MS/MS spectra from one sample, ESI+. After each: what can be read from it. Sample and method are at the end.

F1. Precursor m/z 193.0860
**vs >60%** 161.0596 [C10H9O2+ (CH4O lost)]
**s 25-60%** 105.0699 [C8H9+ (C3H4O3 lost)], 133.0648 [C9H9O+ (C2H4O2 lost)], 147.1168
**m 5-25%** 107.0855 [C8H11+ (C3H2O3 lost)], 119.0492 [C8H7O+ (C3H6O2 lost)], 119.0855 [C9H11+ (C2H2O3 lost)], 133.1011, 135.0805 [C9H11O+ (C2H2O2 lost)], 143.0296, 147.0803 [C10H11O+ (CH2O2 lost)], 153.0544 [C8H9O3+ (C3H4 lost)], 157.1011, 162.0628, 175.1116, 193.0861 [C11H13O3+ (precursor)]
**w <5%** 55.0545, 59.0493, 81.0699, 91.0542, 93.0698, 95.0491, 111.9683, 115.0541, 121.0648, 125.0598, 131.0855, 134.0683, 135.0442 [C8H7O2+ (C3H6O lost)], 135.1166, 143.0605, 147.0441, 151.0754, 151.1116, 169.9733, 175.0753 [C11H11O2+ (H2O lost)]
ID: Ion formula C11H13O3+; adduct and structure open. (p = 1.00). Observed at 170 s.

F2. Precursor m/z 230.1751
**vs >60%** 184.1696 [C11H22NO+ (CH2O2 lost)]
**m 5-25%** 83.0855 [C6H11+], 86.0964 [C5H12N+], 99.0441 [C5H7O2+], 111.0803 [C7H11O+], 175.0965, 185.1731, 213.1111, 230.1748 [C12H24NO3+ (precursor)]
**w <5%** 55.0546, 57.0338, 69.0699, 72.0808, 81.0698, 95.0856, 107.0854, 109.1014, 113.0596, 132.1018, 149.0960, 157.0862, 166.1590 [C11H20N+ (CH2O2 + H2O lost)], 167.1072, 171.1166, 173.0957, 184.1359, 186.1492, 189.0891, 189.1273, 195.1012
ID: Ion C12H24NO3+, likely [M+H]+ of C12H23NO3; structure open. Likely class: Carboxylic acids and derivatives. (p = 0.94). Observed at 176 s.

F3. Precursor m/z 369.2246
**vs >60%** 369.2249 [C18H34NaO6+ (precursor)]
**m 5-25%** 351.2145 [C18H32NaO5+ (H2O lost)]
**w <5%** 85.0286 [C4H5O2+], 87.0441 [C4H7O2+], 99.0441 [C5H7O2+], 109.0648 [C7H9O+], 167.0683 [C7H12NaO3+], 207.1378, 217.0495, 235.0942, 351.1765, 352.2169
ID: Ion C18H34NaO6+, likely [M+Na]+ of C18H34O6; structure open. (p = 0.97). Observed at 170 s.
Ranked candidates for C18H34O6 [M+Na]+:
- Phloionic acid, O=C(O)CCCCCCCC(O)C(O)CCCCCCCC(=O)O, p=0.14
- 13-(2,3-dihydroxycyclopentyl)-6,7-dihydroxytridecanoic acid, O=C(O)CCCCC(O)C(O)CCCCCCC1CCC(O)C1O, p=0.03
- none of these, p=0.83

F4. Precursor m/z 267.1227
**vs >60%** 249.1118 [C14H17O4+ (H2O lost)]
**m 5-25%** 159.0803 [C11H11O+], 187.0752 [C12H11O2+ (C2H8O3 lost)], 189.0909 [C12H13O2+ (C2H6O3 lost)], 204.0780, 231.1015 [C14H15O3+ (2 H2O lost)], 249.1467, 250.1153, 267.1217 [C14H19O5+ (precursor)]
**w <5%** 99.0440, 129.0697, 131.0855 [C10H11+], 157.0647, 161.0959, 171.0802, 189.1271, 191.1064, 209.1159, 219.1014 [C13H15O3+ (CH4O2 lost)], 221.1171, 231.1380
ID: Ion C14H19O5+, likely [M+H]+ of C14H18O5; structure open. (p = 0.94). Observed at 179 s.

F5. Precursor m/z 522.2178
**vs >60%** 211.0965 [C11H15O4+]
**s 25-60%** 57.0338 [C3H5O+]
**m 5-25%** 89.0597 [C4H9O2+], 181.0490 [C9H9O4+], 212.1007
**w <5%** 85.0284, 87.0437, 97.0281, 115.0387, 133.0495, 133.0855, 145.0493, 267.1571
ID: Ion formula probably C22H36NO13+. (p = 0.53). Observed at 175 s.

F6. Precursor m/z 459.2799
**vs >60%** 89.0597 [C4H9O2+]
**s 25-60%** 133.0859 [C6H13O3+]
**m 5-25%** 87.0441 [C4H7O2+], 177.1121 [C8H17O4+]
**w <5%** 90.0629, 107.0703 [C4H11O3+], 131.0703 [C6H11O3+], 134.0892, 221.1383 [C10H21O5+], 459.2812 [C20H43O11+ (precursor)]
ID: Formula C20H42O11, ion [M+H]+. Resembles decaethylene glycol (OCCOCCOCCOCCOCCOCCOCCOCCOCCOCCO) but not peak for peak; possibly an isomer. (Organic oxygen compounds / Organooxygen compounds). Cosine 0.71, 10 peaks. Observed at 178 s.

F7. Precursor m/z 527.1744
**vs >60%** 527.1732 [C22H32NaO13+ (precursor)]
**s 25-60%** 317.0841 [C11H18NaO9+]
**m 5-25%** 233.0782 [C11H14NaO4+]
**w <5%** 127.0381, 140.0684, 155.0332 [C7H7O4+], 161.0597 [C10H9O2+], 169.0474, 181.0496 [C9H9O4+], 185.0421, 191.0709, 192.0784, 193.0859 [C11H13O3+], 229.0680 [C8H14NaO6+], 232.0703, 318.0883, 395.1300 [C17H24NaO9+]
ID: Ion C22H32NaO13+, likely [M+Na]+ of C22H32O13; structure open. (p = 0.95). Observed at 169 s.
Ranked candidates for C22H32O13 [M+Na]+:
- COc1cc(C=CCO)cc(OC)c1OC1OC(COC2OCC(O)(CO)C2O)C(O)C(O)C1O, p=0.17
- none of these, p=0.83

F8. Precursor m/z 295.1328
**vs >60%** 277.1216 [C19H17O2+ (H2O lost)]
**s 25-60%** 211.0753 [C14H11O2+ (C5H8O lost)], 267.1379 [C18H19O2+ (CO lost)]
**m 5-25%** 91.0542 [C7H7+], 95.0855 [C7H11+], 107.0492 [C7H7O+], 117.0698 [C9H9+], 125.0595 [C7H9O2+], 129.0699 [C10H9+], 131.0492 [C9H7O+], 131.0856 [C10H11+], 133.0648 [C9H9O+], 145.0648 [C10H9O+], 157.0649 [C11H9O+], 158.0727 [C11H10O+•], 159.0805 [C11H11O+], 160.0884 [C11H12O+•], 171.0804 [C12H11O+], 191.1064 [C12H15O2+], 199.0755 [C13H11O2+ (C6H8O lost)], 209.1171, 231.0310, 231.0531, 235.0750 [C16H11O2+ (C3H8O lost)], 237.0906 [C16H13O2+ (C3H6O lost)], 249.0903 [C17H13O2+ (C2H6O lost)], 253.0856 [C16H13O3+ (C3H6 lost)], 259.1097, 268.1411, 278.1242
**w <5%** 99.0442 [C5H7O2+], 105.0699 [C8H9+], 127.1118, 163.1115 [C11H15O+], 249.1283, 254.0466
ID: Ion formula C19H19O3+; adduct and structure open. (p = 1.00). Observed at 177 s.

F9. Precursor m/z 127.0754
**vs >60%** 83.0491 [C5H7O+ (C2H4O lost)]
**m 5-25%** 71.0491 [C4H7O+ (C3H4O lost)], 81.0335 [C5H5O+ (C2H6O lost)], 81.0699 [C6H9+ (CH2O2 lost)], 82.0651, 85.0284 [C4H5O2+ (C3H6 lost)], 99.0441 [C5H7O2+ (C2H4 lost)], 99.0804 [C6H11O+ (CO lost)], 109.0284, 109.0648 [C7H9O+ (H2O lost)], 109.1012, 127.0752 [C7H11O2+ (precursor)]
**w <5%** 55.0545, 57.0338, 67.0544 [C5H7+ (C2H4O2 lost)], 69.0699, 79.0542, 83.0854, 84.0523, 85.0647 [C5H9O+ (C2H2O lost)], 100.0756
ID: Ion formula C7H11O2+; adduct and structure open. (p = 1.00). Observed at 171 s.

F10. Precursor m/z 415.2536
**vs >60%** 89.0596 [C4H9O2+], 133.0858 [C6H13O3+]
**m 5-25%** 87.0440 [C4H7O2+], 177.1120 [C8H17O4+]
**w <5%** 90.0630, 107.0702 [C4H11O3+], 131.0704 [C6H11O3+], 134.0891, 221.1382 [C10H21O5+], 415.2541 [C18H39O10+ (precursor)]
ID: Neutral formula C18H38O10 ([M+H]+); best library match Nonaethylene glycol, SMILES OCCOCCOCCOCCOCCOCCOCCOCCOCCO. Belongs to Organic oxygen compounds > Organooxygen compounds. Observed at 168 s.

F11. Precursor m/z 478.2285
**vs >60%** 107.0491 [C7H7O+], 115.0389 [C5H7O3+], 133.0495 [C5H9O4+]
**s 25-60%** 69.0335 [C4H5O+], 85.0284 [C4H5O2+], 87.0440 [C4H7O2+], 97.0284 [C5H5O2+], 149.0597 [C9H9O2+], 149.0960 [C10H13O+]
**m 5-25%** 57.0337 [C3H5O+], 127.0389 [C6H7O3+], 131.0490 [C9H7O+], 145.0495 [C6H9O4+], 150.0759 [C5H12NO4+], 173.0596 [C11H9O2+], 173.0960 [C12H13O+], 185.0961 [C13H13O+], 191.1066 [C12H15O2+], 203.0701 [C12H11O3+], 215.1064 [C14H15O2+], 233.0813 [C13H13O4+], 233.1169 [C14H17O3+], 245.1171 [C15H17O3+], 257.1172, 259.0809, 275.1277, 295.1021
**w <5%** 73.0284 [C3H5O2+], 108.0523, 169.0497 [C8H9O4+], 197.0961 [C14H13O+], 209.1167, 241.0704, 263.1272, 277.0912, 478.2334 [C21H36NO11+ (precursor)]
ID: [M+NH4]+ of C21H32O11; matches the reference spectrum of CC(CCc1ccc(O)cc1)OC1OC(COC2OCC(O)(CO)C2O)C(O)C(O)C1O. No standard was run, so an isomer is possible. Compound class: Lipids and lipid-like molecules / Fatty Acyls. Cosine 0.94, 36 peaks. Observed at 165 s.

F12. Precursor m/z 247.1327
**vs >60%** 247.1325 [C15H19O3+ (precursor)]
**s 25-60%** 95.0491 [C6H7O+], 123.0804 [C8H11O+], 159.0804 [C11H11O+ (C4H8O2 lost)], 189.0910 [C12H13O2+ (C3H6O lost)], 199.1117 [C14H15O+ (CH4O2 lost)], 211.1126 [C15H15O+ (2 H2O lost)], 229.1231 [C15H17O2+ (H2O lost)]
**m 5-25%** 83.0492 [C5H7O+], 93.0698 [C7H9+], 105.0699 [C8H9+], 107.0855 [C8H11+], 109.0648 [C7H9O+], 111.0441 [C6H7O2+], 119.0855 [C9H11+], 121.0647 [C8H9O+], 124.0869, 131.0856 [C10H11+], 135.0802 [C9H11O+], 143.0854 [C11H11+], 145.1012 [C11H13+], 147.0804 [C10H11O+], 149.0959 [C10H13O+ (C5H6O2 lost)], 157.1007 [C12H13+ (C3H6O3 lost)], 159.1167 [C12H15+ (C3H4O3 lost)], 161.0962 [C11H13O+ (C4H6O2 lost)], 169.0857 [C9H13O3+ (C6H6 lost)], 171.1168 [C13H15+ (C2H4O3 lost)], 172.0883 [C12H12O+•], 173.0963 [C12H13O+ (C3H6O2 lost)], 173.1323 [C13H17+ (C2H2O3 lost)], 183.1167 [C14H15+ (CH2O2 + H2O lost)], 186.1489, 187.1118 [C13H15O+ (C2H4O2 lost)], 201.1275 [C14H17O+ (CH2O2 lost)], 217.1221 [C14H17O2+ (CH2O lost)]
ID: Ion formula C15H19O3+; adduct and structure open. (p = 1.00). Observed at 169 s.

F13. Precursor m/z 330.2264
**vs >60%** 116.1069 [C6H14NO+], 330.2273 [C17H32NO5+ (precursor)]
**s 25-60%** 123.1167 [C9H15+]
**m 5-25%** 72.0808 [C4H10N+], 76.0757 [C3H10NO+], 81.0699 [C6H9+], 171.1489
**w <5%** 84.0807 [C5H10N+], 115.0390 [C5H7O3+], 117.1102, 133.0493, 137.0599, 142.1225 [C8H16NO+], 151.0390, 151.0755, 163.0754, 167.0700, 199.1441, 274.0778, 289.0809, 298.0882
ID: Ion C17H32NO5+, likely [M+H]+ of C17H31NO5; structure open. Likely class: Fatty Acyls. (p = 0.93). Observed at 166 s.
Ranked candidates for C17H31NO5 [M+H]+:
- COCCN1C(C)(C)CC(OC(=O)CCCC(=O)O)CC1(C)C (in silico), p=0.09
- COCCN1C(C)(C)CC(OC(=O)CCC(=O)OC)CC1(C)C (in silico), p=0.06
- none of these, p=0.85

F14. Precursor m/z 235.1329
**vs >60%** 199.1118 [C14H15O+ (2 H2O lost)]
**s 25-60%** 217.1223 [C14H17O2+ (H2O lost)], 235.1315 [C14H19O3+ (precursor)]
**m 5-25%** 57.0703 [C4H9+], 69.0336 [C4H5O+], 81.0698 [C6H9+], 87.0440 [C4H7O2+], 95.0493 [C6H7O+], 95.0852 [C7H11+], 99.0440 [C5H7O2+], 105.0699 [C8H9+], 107.0853 [C8H11+], 109.0648 [C7H9O+], 113.9638, 123.0804 [C8H11O+], 125.0960 [C8H13O+], 131.0856 [C10H11+], 138.0324, 143.0856 [C11H11+ (C3H8O3 lost)], 149.0964 [C10H13O+ (C4H6O2 lost)], 157.1008 [C12H13+ (C2H6O3 lost)], 160.0451, 171.1166 [C13H15+ (CH2O2 + H2O lost)], 175.0750 [C11H11O2+ (C3H8O lost)], 175.1113 [C12H15O+ (C2H4O2 lost)], 177.0910 [C11H13O2+ (C3H6O lost)], 179.1066 [C11H15O2+ (C3H4O lost)], 181.1012 [C14H13+ (3 H2O lost)], 182.0585, 189.1270 [C13H17O+ (CH2O2 lost)], 195.0873, 200.1153, 204.0701, 212.9643, 217.0649, 217.0854
ID: Ion formula C14H19O3+; adduct and structure open. (p = 1.00). Observed at 168 s.

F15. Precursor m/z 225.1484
**vs >60%** 99.0441 [C5H7O2+], 123.0440 [C7H7O2+], 155.0702 [C8H11O3+ (C5H10 lost)], 183.0652, 207.1378 [C13H19O2+ (H2O lost)]
**s 25-60%** 95.0491 [C6H7O+], 107.0855 [C8H11+], 119.0855 [C9H11+], 121.1011 [C9H13+], 123.0804 [C8H11O+], 123.1168 [C9H15+], 125.0960 [C8H13O+], 139.0753 [C8H11O2+ (C5H10O lost)], 149.0960 [C10H13O+ (C3H8O2 lost)], 179.1065 [C11H15O2+ (C2H6O lost)], 225.1449
**m 5-25%** 71.0492 [C4H7O+], 81.0699 [C6H9+], 85.0284 [C4H5O2+], 85.0648 [C5H9O+], 95.0855 [C7H11+], 109.0648 [C7H9O+], 109.1012 [C8H13+], 111.0804 [C7H11O+], 121.0648 [C8H9O+], 137.0961 [C9H13O+ (C4H8O2 lost)], 147.1168 [C11H15+ (C2H6O3 lost)], 161.0961 [C11H13O+ (C2H8O2 lost)], 161.1325 [C12H17+ (CH2O2 + H2O lost)], 165.0911 [C10H13O2+ (C3H8O lost)], 165.1274 [C11H17O+ (C2H4O2 lost)], 167.1067 [C10H15O2+ (C3H6O lost)], 184.0700, 189.0912, 189.1272 [C13H17O+ (2 H2O lost)], 207.1018
ID: Ion formula C13H21O3+; adduct and structure open. (p = 1.00). Observed at 171 s.

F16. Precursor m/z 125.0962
**vs >60%** 125.0961 [C8H13O+ (precursor)]
**s 25-60%** 55.0546 [C4H7+ (C4H6O lost)], 79.0543 [C6H7+ (C2H6O lost)], 81.0699 [C6H9+ (C2H4O lost)], 107.0855 [C8H11+ (H2O lost)]
**m 5-25%** 55.0181 [C3H3O+ (C5H10 lost)], 67.0544 [C5H7+ (C3H6O lost)], 69.0336 [C4H5O+ (C4H8 lost)], 69.0700 [C5H9+ (C3H4O lost)], 80.0495, 82.0652, 83.0491 [C5H7O+ (C3H6 lost)], 83.0855 [C6H11+ (C2H2O lost)], 84.0444, 84.9597, 97.0284, 97.0648 [C6H9O+ (C2H4 lost)], 97.1012 [C7H13+ (CO lost)], 108.0443, 111.0441
**w <5%** 53.0389, 57.0338 [C3H5O+ (C5H8 lost)], 59.0494, 65.0387, 70.0652, 81.0336 [C5H5O+ (C3H8 lost)], 82.0732, 91.0541 [C7H7+ (CH6O lost)], 96.0443, 98.0599, 102.9702, 105.0699, 107.0493, 108.0890, 109.0647, 120.9810
ID: Ion formula C8H13O+; adduct and structure open. Possibly formed in the source. (p = 0.99). Observed at 177 s.

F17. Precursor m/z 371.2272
**vs >60%** 89.0597 [C4H9O2+], 133.0859 [C6H13O3+]
**m 5-25%** 87.0440 [C4H7O2+], 177.1121 [C8H17O4+]
**w <5%** 73.0285, 90.0630, 99.0441, 107.0702, 134.0891, 221.1378, 250.0780, 327.2013 [C14H31O8+ (C2H4O lost)]
ID: Ion formula C16H35O9+; adduct and structure open. Likely class: Organooxygen compounds. (p = 0.99). Observed at 166 s.

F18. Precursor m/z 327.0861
**vs >60%** 175.0389 [C10H7O3+], 327.0860 [C18H15O6+ (precursor)]
**s 25-60%** 89.0597
**m 5-25%** 123.0440 [C7H7O2+], 133.0859, 147.0438 [C9H7O2+], 163.0390 [C9H7O3+], 176.0421, 177.0545 [C10H9O3+], 189.0546 [C11H9O3+], 205.0494 [C11H9O4+], 211.0754 [C14H11O2+], 217.0495 [C12H9O4+], 309.0753 [C18H13O5+ (H2O lost)]
**w <5%** 109.0648, 125.0959, 177.1123, 181.0495, 269.1171, 299.0912
ID: Ion formula C18H15O6+; adduct and structure open. Likely class: Flavonoids. (p = 1.00). Observed at 168 s.

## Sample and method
Source given for the study: built environment
Acquired on: Q Exactive
Sample metadata: method: C18 positive ESI Q Exactive Plus; material: metal surface swab; extract: 50% ethanol; setting: teaching building; surface location: floor_addIfOfficeOrLab
Dataset: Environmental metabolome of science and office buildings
